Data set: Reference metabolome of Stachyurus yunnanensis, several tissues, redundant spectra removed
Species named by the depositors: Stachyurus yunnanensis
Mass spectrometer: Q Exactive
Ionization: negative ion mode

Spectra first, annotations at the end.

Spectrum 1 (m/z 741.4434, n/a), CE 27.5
55.0189 2
57.0345 2
59.0138 100 C2H3O2-
61.9883 8
71.0139 41 C3H3O2-
72.9930 4 C2HO3-
73.0295 27 C3H5O2-
75.0086 4
83.0138 4 C4H3O2-
85.0296 19 C4H5O2-
86.0009 4
87.0088 17 C3H3O3-
87.0452 6 C4H7O2-
89.0245 36 C3H5O3-
95.0138 4
96.9602 19
101.0245 47 C4H5O3-
103.0402 15 C4H7O3-
113.0247 13 C5H5O3-
115.0402 16 C5H7O3-
119.0351 19 C4H7O4-
125.0247 3
131.0352 17 C5H7O4-
143.0352 18 C6H7O4-
145.0506 5 C6H9O4-
161.0457 6 C6H9O5-
163.0614 62 C6H11O5-
169.0144 2
179.0567 6 C6H11O6-
205.0718 34 C8H13O6-
209.1178 5 C12H17O3-
247.0823 31 C10H15O7-
300.9990 2
307.1046 3
595.3865 9 C33H55O9-
741.4440 63 C39H65O13- precursor
Spectrum 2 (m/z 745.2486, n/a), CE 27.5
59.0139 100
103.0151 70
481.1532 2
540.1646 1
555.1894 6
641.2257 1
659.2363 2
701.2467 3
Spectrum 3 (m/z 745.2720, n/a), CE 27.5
59.0138 100 C2H3O2-
71.0139 56 C3H3O2-
73.0296 4
83.0139 4 C4H3O2-
85.0296 11 C4H5O2-
87.0089 8 C3H3O3-
89.0245 70 C3H5O3-
95.0142 6 C5H3O2-
96.9602 5
101.0245 29 C4H5O3-
113.0246 30 C5H5O3-
116.9288 4
119.0351 29 C4H7O4-
121.0298 6 C7H5O2-
122.0376 11 C7H6O2-•
125.0247 9 C6H5O3-
131.0351 5 C5H7O4-
143.0354 9 C6H7O4-
149.0247 13 C8H5O3-
150.0324 65 C8H6O3-•
161.0457 11 C6H9O5-
165.0558 48 C9H9O3-
169.0147 10 C7H5O5-
179.0562 29 C6H11O6-
195.0666 24 C10H11O4-
201.1131 4
209.1186 8 C12H17O3-
217.0508 6 C12H9O4-
275.0191 4 C13H7O7-
300.9993 9
387.1452 6 C21H23O7-
429.1551 12 C23H25O8-
489.1746 4
535.1973 11 C30H31O9-
577.2094 5 C32H33O10-
697.2498 16 C36H41O14-
Spectrum 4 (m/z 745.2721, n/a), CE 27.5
59.0138 72 C2H3O2-
61.9883 3
71.0138 38 C3H3O2-
73.0295 2
85.0296 6 C4H5O2-
87.0090 3
89.0245 51 C3H5O3-
95.0138 3
101.0245 22 C4H5O3-
113.0245 18 C5H5O3-
117.0347 2
119.0351 24 C4H7O4-
131.0352 2
133.0296 2
136.0167 11 C7H4O3-•
143.0352 5 C6H7O4-
145.0297 7 C9H5O2-
150.0322 4
151.0037 2
151.0403 9 C8H7O3-
161.0245 5 C9H5O3-
161.0458 3
162.0324 100 C9H6O3-•
163.0365 3
165.0559 5 C9H9O3-
166.0272 6
177.0558 87 C10H9O3-
178.0592 3
179.0561 10 C6H11O6-
180.0429 2
181.0508 8 C9H9O4-
195.0663 8 C10H11O4-
209.1187 4 C12H17O3-
300.9977 3
387.1450 13 C21H23O7-
745.2744 2 C37H45O16- precursor
Spectrum 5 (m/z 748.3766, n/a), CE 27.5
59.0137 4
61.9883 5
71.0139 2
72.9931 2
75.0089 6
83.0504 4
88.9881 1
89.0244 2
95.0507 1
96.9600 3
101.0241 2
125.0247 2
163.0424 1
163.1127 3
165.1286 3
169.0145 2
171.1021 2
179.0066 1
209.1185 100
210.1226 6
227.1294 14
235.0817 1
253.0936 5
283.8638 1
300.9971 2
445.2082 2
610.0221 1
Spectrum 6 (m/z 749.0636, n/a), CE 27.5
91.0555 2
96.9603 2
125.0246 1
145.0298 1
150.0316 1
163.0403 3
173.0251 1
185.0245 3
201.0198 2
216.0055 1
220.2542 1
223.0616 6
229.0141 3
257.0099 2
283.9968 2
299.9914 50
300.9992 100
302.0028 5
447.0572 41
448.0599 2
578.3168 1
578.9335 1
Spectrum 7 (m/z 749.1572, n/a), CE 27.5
71.0138 10 C3H3O2-
72.9931 2
89.0245 1
107.0139 2
115.0038 31 C4H3O4-
123.0089 5
124.0167 9
125.0245 11 C6H5O3-
133.0144 100 C4H5O5-
134.0376 1
135.0453 24 C8H7O2-
139.0043 1
139.0403 3
140.0117 1
141.0193 1
151.0041 2
168.0064 3
169.0143 17 C7H5O5-
177.0196 1
179.0351 27 C9H7O4-
183.0300 2
295.0459 3
313.0559 6 C13H13O9-
453.1040 66 C20H21O12-
454.1086 2
Spectrum 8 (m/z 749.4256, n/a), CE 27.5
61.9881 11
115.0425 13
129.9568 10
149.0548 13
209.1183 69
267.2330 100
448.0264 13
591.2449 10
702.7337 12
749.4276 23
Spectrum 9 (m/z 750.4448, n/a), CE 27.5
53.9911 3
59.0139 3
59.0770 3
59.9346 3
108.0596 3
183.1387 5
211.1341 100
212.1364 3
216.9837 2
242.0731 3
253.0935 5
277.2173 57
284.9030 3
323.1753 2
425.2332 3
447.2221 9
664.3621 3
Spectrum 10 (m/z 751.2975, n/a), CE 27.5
61.9884 7
85.0045 8
93.0346 4 C6H5O-
121.0296 12 C7H5O2-
122.0376 17 C7H6O2-•
149.0245 34 C8H5O3-
150.0324 100 C8H6O3-•
151.0369 4
163.0400 4
164.0480 7
165.0558 98 C9H9O3-
166.0636 6
175.0403 4 C10H7O3-
179.0719 4
180.0430 6
195.0664 69 C10H11O4-
240.0431 4
269.0820 20 C16H13O4-
283.0973 7 C17H15O4-
298.0859 8
299.0923 15 C17H15O5-
311.0926 15 C18H15O5-
313.1082 18 C18H17O5-
314.1162 26 C18H18O5-•
325.1092 4
326.1161 16 C19H18O5-•
328.1319 7
329.1394 69 C19H21O5-
341.1390 37 C20H21O5-
343.1190 38 C19H19O6-
373.1285 4
391.1382 4
507.2025 20 C29H31O8-
555.2240 6 C30H35O10-
673.2662 4 C38H41O11-
703.2759 18 C39H43O12-
Spectrum 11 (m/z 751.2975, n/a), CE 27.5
69.0816 5
93.0345 5 C6H5O-
121.0298 14 C7H5O2-
122.0376 16 C7H6O2-•
133.0298 9 C8H5O2-
134.0376 8
136.0165 4
145.0294 4
147.0457 7 C9H7O2-
149.0246 38 C8H5O3-
149.0606 8 C9H9O2-
150.0324 100 C8H6O3-•
151.0399 6 C8H7O3-
159.0454 4 C10H7O2-
160.0532 11 C10H8O2-•
161.0611 8 C10H9O2-
163.0402 4
164.0480 11 C9H8O3-•
165.0558 80 C9H9O3-
175.0766 9 C11H11O2-
177.0553 8 C10H9O3-
178.0634 7
180.0431 6
192.0796 4
195.0663 35 C10H11O4-
329.1395 29 C19H21O5-
343.1188 10 C19H19O6-
477.1921 25 C28H29O7-
507.2026 18 C29H31O8-
525.2120 9 C29H33O9-
555.2219 4
561.2128 5 C32H33O9-
655.2560 18 C38H39O10-
685.2664 10 C39H41O11-
703.2759 10 C39H43O12-
715.2762 4 C40H43O12-
Spectrum 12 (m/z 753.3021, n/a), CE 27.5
59.0138 15 C2H3O2-
61.9883 100
71.0138 9 C3H3O2-
73.0294 2
78.9859 3
79.9574 75
80.9652 63 HO3S-
85.0295 3
87.0086 3
94.9808 14 CH3O3S-
96.9600 4 HO4S-
97.0295 2
101.0244 3
103.0036 3
103.0148 5 C2H3N2O3-
106.9809 4
122.9759 5 C2H3O4S-
125.0247 5
134.9758 3
148.9916 6 C4H5O4S-
152.9864 5 C3H5O5S-
164.9866 10 C4H5O5S-
169.0139 3
206.9967 7
209.1183 3
225.0074 21 C6H9O7S-
241.0028 3
283.0497 3
341.0546 6
425.1493 5
509.1694 6
609.2228 3
651.2725 5
735.2913 28 C40H45F2N2O7S-
736.2964 3
753.3007 39 C40H47F2N2O8S- precursor

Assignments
1 (741.4434): Ion C39H65O13-, likely [M-H]- of C39H66O13; structure open.
2 (745.2486): No confident match or formula.
3 (745.2720): Ion C37H45O16-, likely [M-H]- of C37H46O16; structure open.
4 (745.2721): Ion C37H45O16-, likely [M-H]- of C37H46O16; structure open. Estimated probability 0.98.
5 (748.3766): No confident match or formula.
6 (749.0636): Unknown.
7 (749.1572): Ion C33H33O20-; neutral C33H34O20, RDBE 17; structure open.
8 (749.4256): Unknown.
9 (750.4448): No confident match or formula.
10 (751.2975): Ion C40H47O14-, likely [M-H]- of C40H48O14; structure open. Estimated probability 0.98.
Ranked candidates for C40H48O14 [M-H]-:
  COc1cc(C(O)C(CO)Oc2ccc(C(O)C(CO)Oc3ccc(C4Oc5c(OC)cc(CCCO)cc5C4CO)cc3OC)cc2OC)ccc1O (in silico) 19%
  none of these 81%
11 (751.2975): Ion C40H47O14-, likely [M-H]- of C40H48O14; structure open. Estimated probability 0.99.
Ranked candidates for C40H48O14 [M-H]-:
  COc1cc(C(O)C(CO)Oc2ccc(CC3COC(c4ccc(OC(CO)C(O)c5ccc(O)c(OC)c5)c(OC)c4)C3CO)cc2OC)ccc1O (in silico) 15%
  none of these 85%
12 (753.3021): Level 4: C40H47F2N2O8S-.
